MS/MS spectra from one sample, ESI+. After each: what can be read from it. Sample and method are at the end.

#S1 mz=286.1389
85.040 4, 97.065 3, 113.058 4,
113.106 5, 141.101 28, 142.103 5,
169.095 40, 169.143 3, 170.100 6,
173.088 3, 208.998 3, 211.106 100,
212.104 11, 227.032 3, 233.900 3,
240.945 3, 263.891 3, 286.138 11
Likely formula C12H19N3O5 ([M+H]+, ion C12H20N3O5+). Class: Carboxylic acids and derivatives. Estimated probability 0.96. RT = 89 s.
Assigned peaks: m/z 85.040 C3H5N2O+; m/z 113.106 C6H13N2+; m/z 141.101 C7H13N2O+; m/z 169.095 C8H13N2O2+; m/z 211.106 C10H15N2O3+; m/z 212.104 C11H16O4+•; m/z 286.138 C12H20N3O5+ (precursor)
Ranked candidates for C12H19N3O5 [M+H]+: CC(C)CC1NC(=O)C(CC(=O)NCC(=O)O)NC1=O (in silico) 20%; not listed 80%

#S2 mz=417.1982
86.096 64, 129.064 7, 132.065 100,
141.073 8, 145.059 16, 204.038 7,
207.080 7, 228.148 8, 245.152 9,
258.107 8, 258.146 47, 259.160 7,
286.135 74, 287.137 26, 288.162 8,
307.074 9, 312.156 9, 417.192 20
Likely formula C17H28N4O8 ([M+H]+, ion C17H29N4O8+). Estimated probability 0.92. RT = 110 s.
Assigned peaks: m/z 86.096 C5H12N+; m/z 129.064 C5H9N2O2+; m/z 132.065 C5H10NO3+; m/z 145.059 C5H9N2O3+; m/z 204.038 C9H6N3O3+; m/z 207.080 C15H11O+; m/z 228.148 C14H18N3+; m/z 258.107 C10H16N3O5+; m/z 258.146 C16H20NO2+; m/z 417.192 C17H29N4O8+ (precursor)
Ranked candidates for C17H28N4O8 [M+H]+: CCC(C)C(NC(=O)C(CC(=O)O)NC(=O)CN)C(=O)N1CC(O)CC1C(=O)O (in silico) 7%; CC(C)CC(NC(=O)CNC(=O)C(N)CC(=O)O)C(=O)N1CC(O)CC1C(=O)O (in silico) 7%; CCC(C)C(NC(=O)CNC(=O)C(N)CC(=O)O)C(=O)N1CC(O)CC1C(=O)O (in silico) 4%; not listed 82%

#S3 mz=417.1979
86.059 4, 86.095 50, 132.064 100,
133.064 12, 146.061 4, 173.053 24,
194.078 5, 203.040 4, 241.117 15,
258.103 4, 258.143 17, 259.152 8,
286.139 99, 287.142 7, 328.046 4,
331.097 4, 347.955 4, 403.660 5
Likely formula C17H28N4O8 ([M+H]+, ion C17H29N4O8+). Class: Carboxylic acids and derivatives. Estimated probability 0.95. RT = 112 s.
Assigned peaks: m/z 86.095 C5H12N+; m/z 132.064 C5H10NO3+; m/z 133.064 C9H9O+; m/z 173.053 C6H9N2O4+; m/z 241.117 C11H17N2O4+; m/z 258.143 C11H20N3O4+
Ranked candidates for C17H28N4O8 [M+H]+: CCC(C)C(NC(=O)C(CC(=O)O)NC(=O)CN)C(=O)N1CC(O)CC1C(=O)O (in silico) 7%; CC(C)CC(NC(=O)CNC(=O)C(N)CC(=O)O)C(=O)N1CC(O)CC1C(=O)O (in silico) 7%; CCC(C)C(NC(=O)CNC(=O)C(N)CC(=O)O)C(=O)N1CC(O)CC1C(=O)O (in silico) 4%; not listed 82%

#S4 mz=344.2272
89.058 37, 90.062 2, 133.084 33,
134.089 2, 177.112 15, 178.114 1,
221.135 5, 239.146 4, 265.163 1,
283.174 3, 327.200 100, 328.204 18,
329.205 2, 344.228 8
heptaethylene glycol, OCCOCCOCCOCCOCCOCCOCCO; C14H30O8, [M+NH4]+. No standard was run. Class: Organooxygen compounds. Estimated probability 0.97. RT = 139 s.
Assigned peaks: m/z 89.058 C4H9O2+; m/z 133.084 C6H13O3+; m/z 177.112 C8H17O4+; m/z 239.146 C10H23O6+; m/z 327.200 C14H31O8+; m/z 344.228 C14H34NO8+ (precursor)
Ranked candidates for C14H30O8 [M+NH4]+: heptaethylene glycol, OCCOCCOCCOCCOCCOCCOCCO 97%; not listed 3%

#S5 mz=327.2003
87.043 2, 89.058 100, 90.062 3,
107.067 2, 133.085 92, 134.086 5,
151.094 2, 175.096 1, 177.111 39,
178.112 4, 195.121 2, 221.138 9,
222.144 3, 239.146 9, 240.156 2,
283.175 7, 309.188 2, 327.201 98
Composition C14H31O8+; not identified further. Class: Organooxygen compounds. Estimated probability 1.00. RT = 139 s.
Assigned peaks: m/z 89.058 C4H9O2+; m/z 133.085 C6H13O3+; m/z 177.111 C8H17O4+; m/z 221.138 C10H21O5+; m/z 239.146 C10H23O6+; m/z 283.175 C12H27O7+; m/z 327.201 C14H31O8+ (precursor)

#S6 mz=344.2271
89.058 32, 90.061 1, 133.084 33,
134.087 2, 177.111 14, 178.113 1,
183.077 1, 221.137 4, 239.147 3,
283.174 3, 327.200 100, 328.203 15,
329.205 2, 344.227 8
heptaethylene glycol, OCCOCCOCCOCCOCCOCCOCCO; C14H30O8, [M+NH4]+. No standard was run. Class: Organooxygen compounds. Estimated probability 0.97. RT = 140 s.
Assigned peaks: m/z 89.058 C4H9O2+; m/z 133.084 C6H13O3+; m/z 177.111 C8H17O4+; m/z 327.200 C14H31O8+; m/z 344.227 C14H34NO8+ (precursor)
Ranked candidates for C14H30O8 [M+NH4]+: heptaethylene glycol, OCCOCCOCCOCCOCCOCCOCCO 97%; not listed 3%

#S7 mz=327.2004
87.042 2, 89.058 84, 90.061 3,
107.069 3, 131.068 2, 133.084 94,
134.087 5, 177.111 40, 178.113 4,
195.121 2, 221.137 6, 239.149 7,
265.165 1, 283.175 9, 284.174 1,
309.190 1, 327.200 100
Composition C14H31O8+; not identified further. Class: Organooxygen compounds. Estimated probability 1.00. RT = 140 s.
Assigned peaks: m/z 89.058 C4H9O2+; m/z 133.084 C6H13O3+; m/z 177.111 C8H17O4+; m/z 221.137 C10H21O5+; m/z 239.149 C10H23O6+; m/z 283.175 C12H27O7+; m/z 327.200 C14H31O8+ (precursor)

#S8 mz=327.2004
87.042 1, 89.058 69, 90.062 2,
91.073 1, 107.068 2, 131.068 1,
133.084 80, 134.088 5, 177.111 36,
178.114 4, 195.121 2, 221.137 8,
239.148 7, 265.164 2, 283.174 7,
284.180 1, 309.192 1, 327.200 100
Composition C14H31O8+; not identified further. Class: Organooxygen compounds. Estimated probability 1.00. RT = 140 s.
Assigned peaks: m/z 89.058 C4H9O2+; m/z 133.084 C6H13O3+; m/z 177.111 C8H17O4+; m/z 221.137 C10H21O5+; m/z 239.148 C10H23O6+; m/z 283.174 C12H27O7+; m/z 327.200 C14H31O8+ (precursor)

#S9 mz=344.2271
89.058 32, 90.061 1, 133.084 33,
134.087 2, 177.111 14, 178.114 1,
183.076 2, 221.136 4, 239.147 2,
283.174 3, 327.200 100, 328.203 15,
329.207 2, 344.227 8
heptaethylene glycol, OCCOCCOCCOCCOCCOCCOCCO; C14H30O8, [M+NH4]+. No standard was run. Class: Organooxygen compounds. Estimated probability 0.97. RT = 141 s.
Assigned peaks: m/z 89.058 C4H9O2+; m/z 133.084 C6H13O3+; m/z 177.111 C8H17O4+; m/z 327.200 C14H31O8+; m/z 344.227 C14H34NO8+ (precursor)
Ranked candidates for C14H30O8 [M+NH4]+: heptaethylene glycol, OCCOCCOCCOCCOCCOCCOCCO 97%; not listed 3%

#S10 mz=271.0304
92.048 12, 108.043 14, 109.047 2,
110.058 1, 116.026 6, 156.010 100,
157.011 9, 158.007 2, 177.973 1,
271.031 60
Putatively sulfamethizole (C9H10N4O2S2, [M+H]+): Cc1nnc(NS(=O)(=O)c2ccc(N)cc2)s1 A positional isomer or stereoisomer could give the same spectrum. Class: Benzenoids / Benzene and substituted derivatives. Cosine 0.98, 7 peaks. RT = 148 s.
Assigned peaks: m/z 92.048 C6H6N+; m/z 108.043 C6H6NO+; m/z 116.026 C3H6N3S+; m/z 156.010 C6H6NO2S+; m/z 158.007 C6H8NS2+; m/z 271.031 C9H11N4O2S2+ (precursor)

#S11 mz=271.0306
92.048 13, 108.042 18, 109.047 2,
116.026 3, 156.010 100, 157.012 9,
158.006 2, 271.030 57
sulfamethizole, C9H10N4O2S2, [M+H]+, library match (level 2). SMILES Cc1nnc(NS(=O)(=O)c2ccc(N)cc2)s1. Belongs to Benzene and substituted derivatives. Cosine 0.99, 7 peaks. RT = 149 s.
Assigned peaks: m/z 92.048 C6H6N+; m/z 108.042 C6H6NO+; m/z 116.026 C3H6N3S+; m/z 156.010 C6H6NO2S+; m/z 271.030 C9H11N4O2S2+ (precursor)

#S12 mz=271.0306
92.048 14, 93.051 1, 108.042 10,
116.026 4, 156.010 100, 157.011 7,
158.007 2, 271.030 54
C9H10N4O2S2, seen as [M+H]+. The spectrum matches sulfamethizole, Cc1nnc(NS(=O)(=O)c2ccc(N)cc2)s1 (MSI level 2). Isomers are not excluded. (Benzene and substituted derivatives). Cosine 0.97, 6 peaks. RT = 150 s.
Assigned peaks: m/z 92.048 C6H6N+; m/z 116.026 C3H6N3S+; m/z 156.010 C6H6NO2S+; m/z 158.007 C6H8NS2+; m/z 271.030 C9H11N4O2S2+ (precursor)

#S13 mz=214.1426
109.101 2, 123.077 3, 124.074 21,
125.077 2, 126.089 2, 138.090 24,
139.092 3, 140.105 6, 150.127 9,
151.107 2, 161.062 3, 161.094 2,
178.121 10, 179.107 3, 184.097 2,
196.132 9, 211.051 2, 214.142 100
Composition C11H20NO3+; not identified further. Estimated probability 1.00. RT = 151 s.
Assigned peaks: m/z 109.101 C8H13+; m/z 124.074 C7H10NO+; m/z 126.089 C7H12NO+; m/z 138.090 C8H12NO+; m/z 140.105 C8H14NO+; m/z 150.127 C10H16N+; m/z 161.094 C11H13O+; m/z 178.121 C11H16NO+; m/z 196.132 C11H18NO2+; m/z 214.142 C11H20NO3+ (precursor)

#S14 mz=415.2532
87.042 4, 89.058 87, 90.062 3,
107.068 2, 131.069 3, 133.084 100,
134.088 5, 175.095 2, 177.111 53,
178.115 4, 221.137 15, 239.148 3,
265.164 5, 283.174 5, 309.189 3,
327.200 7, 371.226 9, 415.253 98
C18H38O10, seen as [M+H]+. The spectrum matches Nonaethylene glycol, OCCOCCOCCOCCOCCOCCOCCOCCOCCO (MSI level 2). No standard was run, so an isomer is possible. Belongs to Organic oxygen compounds / Organooxygen compounds. RT = 155 s.
Assigned peaks: m/z 87.042 C4H7O2+; m/z 89.058 C4H9O2+; m/z 107.068 C4H11O3+; m/z 131.069 C6H11O3+; m/z 133.084 C6H13O3+; m/z 175.095 C8H15O4+; m/z 177.111 C8H17O4+; m/z 221.137 C10H21O5+; m/z 239.148 C10H23O6+; m/z 265.164 C12H25O6+; m/z 283.174 C12H27O7+; m/z 309.189 C14H29O7+; m/z 327.200 C14H31O8+; m/z 371.226 C16H35O9+; m/z 415.253 C18H39O10+ (precursor)

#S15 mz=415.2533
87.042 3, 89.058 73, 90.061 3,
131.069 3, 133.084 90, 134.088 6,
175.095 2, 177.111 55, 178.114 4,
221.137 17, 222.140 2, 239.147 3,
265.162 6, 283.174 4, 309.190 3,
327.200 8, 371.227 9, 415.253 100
[M+H]+ of Nonaethylene glycol (C18H38O10); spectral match. OCCOCCOCCOCCOCCOCCOCCOCCOCCO A positional isomer or stereoisomer could give the same spectrum. (Organooxygen compounds). RT = 155 s.
Assigned peaks: m/z 87.042 C4H7O2+; m/z 89.058 C4H9O2+; m/z 131.069 C6H11O3+; m/z 133.084 C6H13O3+; m/z 175.095 C8H15O4+; m/z 177.111 C8H17O4+; m/z 221.137 C10H21O5+; m/z 239.147 C10H23O6+; m/z 265.162 C12H25O6+; m/z 283.174 C12H27O7+; m/z 309.190 C14H29O7+; m/z 327.200 C14H31O8+; m/z 371.227 C16H35O9+; m/z 415.253 C18H39O10+ (precursor)

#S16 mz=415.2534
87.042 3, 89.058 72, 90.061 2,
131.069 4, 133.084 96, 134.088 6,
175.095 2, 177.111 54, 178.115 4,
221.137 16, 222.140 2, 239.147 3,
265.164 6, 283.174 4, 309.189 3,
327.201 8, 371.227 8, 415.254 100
Nonaethylene glycol, C18H38O10, [M+H]+, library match (level 2). SMILES C(CO)OCCOCCOCCOCCOCCOCCOCCOCCO. (Organic oxygen compounds > Organooxygen compounds). RT = 156 s.
Assigned peaks: m/z 87.042 C4H7O2+; m/z 89.058 C4H9O2+; m/z 131.069 C6H11O3+; m/z 133.084 C6H13O3+; m/z 175.095 C8H15O4+; m/z 177.111 C8H17O4+; m/z 221.137 C10H21O5+; m/z 239.147 C10H23O6+; m/z 265.164 C12H25O6+; m/z 283.174 C12H27O7+; m/z 309.189 C14H29O7+; m/z 327.201 C14H31O8+; m/z 371.227 C16H35O9+; m/z 415.254 C18H39O10+ (precursor)

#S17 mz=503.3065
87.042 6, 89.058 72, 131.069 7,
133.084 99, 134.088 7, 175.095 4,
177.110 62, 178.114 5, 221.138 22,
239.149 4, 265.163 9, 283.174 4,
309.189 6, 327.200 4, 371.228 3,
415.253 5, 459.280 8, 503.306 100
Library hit: undecaethylene glycol; C22H46O12; [M+H]+; OCCOCCOCCOCCOCCOCCOCCOCCOCCOCCOCCO. No standard was run, so an isomer is possible. Belongs to Organooxygen compounds. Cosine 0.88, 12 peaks. RT = 166 s.
Assigned peaks: m/z 87.042 C4H7O2+; m/z 89.058 C4H9O2+; m/z 131.069 C6H11O3+; m/z 133.084 C6H13O3+; m/z 175.095 C8H15O4+; m/z 177.110 C8H17O4+; m/z 221.138 C10H21O5+; m/z 265.163 C12H25O6+; m/z 283.174 C12H27O7+; m/z 327.200 C14H31O8+; m/z 503.306 C22H47O12+ (precursor)

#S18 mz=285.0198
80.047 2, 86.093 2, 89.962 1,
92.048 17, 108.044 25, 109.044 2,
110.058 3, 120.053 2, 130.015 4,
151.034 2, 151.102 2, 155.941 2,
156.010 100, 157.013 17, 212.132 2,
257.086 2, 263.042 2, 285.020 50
Tentative: Sulfachloropyridazine (C10H9ClN4O2S, [M+H]+), Nc1ccc(S(=O)(=O)Nc2ccc(Cl)nn2)cc1, or a close isomer. Could also be Sulfaclozine (Nc1ccc(S(=O)(=O)Nc2cncc(Cl)n2)cc1). Class: Benzene and substituted derivatives. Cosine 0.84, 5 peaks. RT = 166 s.
Assigned peaks: m/z 92.048 C6H6N+; m/z 108.044 C6H6NO+; m/z 110.058 C6H8NO+; m/z 130.015 C4H5ClN3+; m/z 156.010 C6H6NO2S+; m/z 285.020 C10H10ClN4O2S+ (precursor)

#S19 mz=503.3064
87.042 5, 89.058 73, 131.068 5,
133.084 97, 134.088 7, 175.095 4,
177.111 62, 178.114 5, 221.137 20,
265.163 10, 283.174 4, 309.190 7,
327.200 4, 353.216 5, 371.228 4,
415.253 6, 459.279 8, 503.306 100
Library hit: undecaethylene glycol; C22H46O12; [M+H]+; OCCOCCOCCOCCOCCOCCOCCOCCOCCOCCOCCO. (Organic oxygen compounds > Organooxygen compounds). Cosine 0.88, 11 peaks. RT = 167 s.
Assigned peaks: m/z 87.042 C4H7O2+; m/z 89.058 C4H9O2+; m/z 131.068 C6H11O3+; m/z 133.084 C6H13O3+; m/z 175.095 C8H15O4+; m/z 177.111 C8H17O4+; m/z 221.137 C10H21O5+; m/z 265.163 C12H25O6+; m/z 283.174 C12H27O7+; m/z 327.200 C14H31O8+; m/z 503.306 C22H47O12+ (precursor)

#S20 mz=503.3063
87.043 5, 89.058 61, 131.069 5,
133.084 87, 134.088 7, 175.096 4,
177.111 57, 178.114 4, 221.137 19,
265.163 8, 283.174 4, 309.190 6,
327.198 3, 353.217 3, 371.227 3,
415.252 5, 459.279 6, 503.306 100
[M+H]+ of undecaethylene glycol (C22H46O12); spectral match. OCCOCCOCCOCCOCCOCCOCCOCCOCCOCCOCCO. (Organooxygen compounds). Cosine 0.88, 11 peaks. RT = 170 s.
Assigned peaks: m/z 87.043 C4H7O2+; m/z 89.058 C4H9O2+; m/z 131.069 C6H11O3+; m/z 133.084 C6H13O3+; m/z 175.096 C8H15O4+; m/z 177.111 C8H17O4+; m/z 221.137 C10H21O5+; m/z 265.163 C12H25O6+; m/z 283.174 C12H27O7+; m/z 327.198 C14H31O8+; m/z 503.306 C22H47O12+ (precursor)

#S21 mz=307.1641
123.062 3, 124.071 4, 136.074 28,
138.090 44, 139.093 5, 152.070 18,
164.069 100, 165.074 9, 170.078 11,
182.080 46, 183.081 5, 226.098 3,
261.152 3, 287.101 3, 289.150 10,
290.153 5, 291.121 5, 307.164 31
Composition C16H23N2O4+; not identified further. Estimated probability 0.99. RT = 174 s.
Assigned peaks: m/z 136.074 C8H10NO+; m/z 138.090 C8H12NO+; m/z 152.070 C8H10NO2+; m/z 164.069 C9H10NO2+; m/z 170.078 C8H12NO3+; m/z 182.080 C9H12NO3+; m/z 289.150 C16H21N2O3+; m/z 307.164 C16H23N2O4+ (precursor)

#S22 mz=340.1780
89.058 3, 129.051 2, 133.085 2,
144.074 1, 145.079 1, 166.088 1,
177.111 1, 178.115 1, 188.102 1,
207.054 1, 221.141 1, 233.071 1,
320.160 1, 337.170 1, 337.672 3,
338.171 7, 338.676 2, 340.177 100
Unassigned. RT = 181 s

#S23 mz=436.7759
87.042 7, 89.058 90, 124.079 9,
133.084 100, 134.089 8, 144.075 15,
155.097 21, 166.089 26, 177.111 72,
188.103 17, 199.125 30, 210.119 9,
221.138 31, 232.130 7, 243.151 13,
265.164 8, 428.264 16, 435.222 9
No annotation. RT = 198 s

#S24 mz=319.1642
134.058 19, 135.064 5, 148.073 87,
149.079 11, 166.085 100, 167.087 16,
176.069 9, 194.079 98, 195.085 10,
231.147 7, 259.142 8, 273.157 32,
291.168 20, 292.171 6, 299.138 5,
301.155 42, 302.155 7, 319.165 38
Likely formula C17H22N2O4 ([M+H]+, ion C17H23N2O4+). Estimated probability 0.95. RT = 199 s.
Assigned peaks: m/z 134.058 C8H8NO+; m/z 166.085 C9H12NO2+; m/z 176.069 C10H10NO2+; m/z 194.079 C10H12NO3+; m/z 231.147 C14H19N2O+; m/z 259.142 C15H19N2O2+; m/z 273.157 C16H21N2O2+; m/z 291.168 C16H23N2O3+; m/z 319.165 C17H23N2O4+ (precursor)

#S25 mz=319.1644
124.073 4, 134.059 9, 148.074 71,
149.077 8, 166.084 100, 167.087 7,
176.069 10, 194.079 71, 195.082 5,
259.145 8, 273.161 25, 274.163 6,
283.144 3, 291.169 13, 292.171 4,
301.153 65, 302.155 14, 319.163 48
Likely formula C17H22N2O4 ([M+H]+, ion C17H23N2O4+). Estimated probability 0.96. RT = 200 s.
Assigned peaks: m/z 134.059 C8H8NO+; m/z 148.074 C9H10NO+; m/z 166.084 C9H12NO2+; m/z 176.069 C10H10NO2+; m/z 194.079 C10H12NO3+; m/z 291.169 C16H23N2O3+; m/z 301.153 C17H21N2O3+; m/z 319.163 C17H23N2O4+ (precursor)

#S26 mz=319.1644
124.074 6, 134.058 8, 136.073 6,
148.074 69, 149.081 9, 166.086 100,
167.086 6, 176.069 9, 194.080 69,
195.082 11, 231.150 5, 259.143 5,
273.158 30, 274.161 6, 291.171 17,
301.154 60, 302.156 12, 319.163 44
Likely formula C17H22N2O4 ([M+H]+, ion C17H23N2O4+). Estimated probability 0.96. RT = 201 s.
Assigned peaks: m/z 124.074 C7H10NO+; m/z 134.058 C8H8NO+; m/z 148.074 C9H10NO+; m/z 166.086 C9H12NO2+; m/z 176.069 C10H10NO2+; m/z 194.080 C10H12NO3+; m/z 259.143 C15H19N2O2+; m/z 273.158 C16H21N2O2+; m/z 301.154 C17H21N2O3+; m/z 319.163 C17H23N2O4+ (precursor)

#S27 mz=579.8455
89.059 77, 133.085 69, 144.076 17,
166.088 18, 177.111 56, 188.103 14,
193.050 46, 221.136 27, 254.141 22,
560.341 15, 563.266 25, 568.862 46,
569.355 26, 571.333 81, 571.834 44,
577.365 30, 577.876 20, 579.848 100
Unknown. RT = 212 s

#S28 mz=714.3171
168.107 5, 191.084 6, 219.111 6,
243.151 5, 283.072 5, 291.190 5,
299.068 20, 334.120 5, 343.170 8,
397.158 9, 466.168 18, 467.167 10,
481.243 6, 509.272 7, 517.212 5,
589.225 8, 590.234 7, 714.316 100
C38H42F2N7O5+ fits the precursor and fragments; [M+H]+ of C38H41F2N7O5. Structure not assigned. RT = 230 s

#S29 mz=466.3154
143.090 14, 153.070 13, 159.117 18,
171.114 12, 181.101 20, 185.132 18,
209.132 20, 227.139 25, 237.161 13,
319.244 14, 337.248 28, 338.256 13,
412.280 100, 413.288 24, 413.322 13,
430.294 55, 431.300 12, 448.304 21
[M+H]+ of C26H43NO6: glycocholic acid, CC(CCC(=O)NCC(=O)O)C1CCC2C3C(O)CC4CC(O)CCC4(C)C3CC(O)C12C, or an isomer much like it. Class: Steroids and steroid derivatives. Estimated probability 0.93. RT = 253 s.
Assigned peaks: m/z 159.117 C12H15+; m/z 185.132 C14H17+; m/z 209.132 C16H17+; m/z 237.161 C18H21+; m/z 319.244 C17H35O5+; m/z 337.248 C24H33O+; m/z 338.256 C24H34O+•; m/z 412.280 C26H38NO3+; m/z 413.288 C23H41O6+; m/z 430.294 C26H40NO4+; m/z 431.300 C26H41NO4+•; m/z 448.304 C26H42NO5+
Ranked candidates for C26H43NO6 [M+H]+: glycocholic acid, CC(CCC(=O)NCC(=O)O)C1CCC2C3C(O)CC4CC(O)CCC4(C)C3CC(O)C12C 46%; CC(CCC(=O)NCC(=O)O)C1CCC2C3(O)CCC4CC(O)CCC4(C)C3CC(O)C12C 9%; glycohyocholic acid, CC(CCC(=O)NCC(=O)O)C1CCC2C3C(O)C(O)C4CC(O)CCC4(C)C3CCC12C 8%; CC(CCC(=O)O)C1CCC2C3C(O)CC4CC(O)CC(C(=O)CN)C4(C)C3CC(O)C12C 4%; not listed 33%

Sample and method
Sample origin: Homo sapiens
Instrument: maXis impact HD
This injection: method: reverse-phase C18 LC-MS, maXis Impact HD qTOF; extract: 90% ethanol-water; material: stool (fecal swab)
Data set: American Gut Phase 1 - Metabolomics
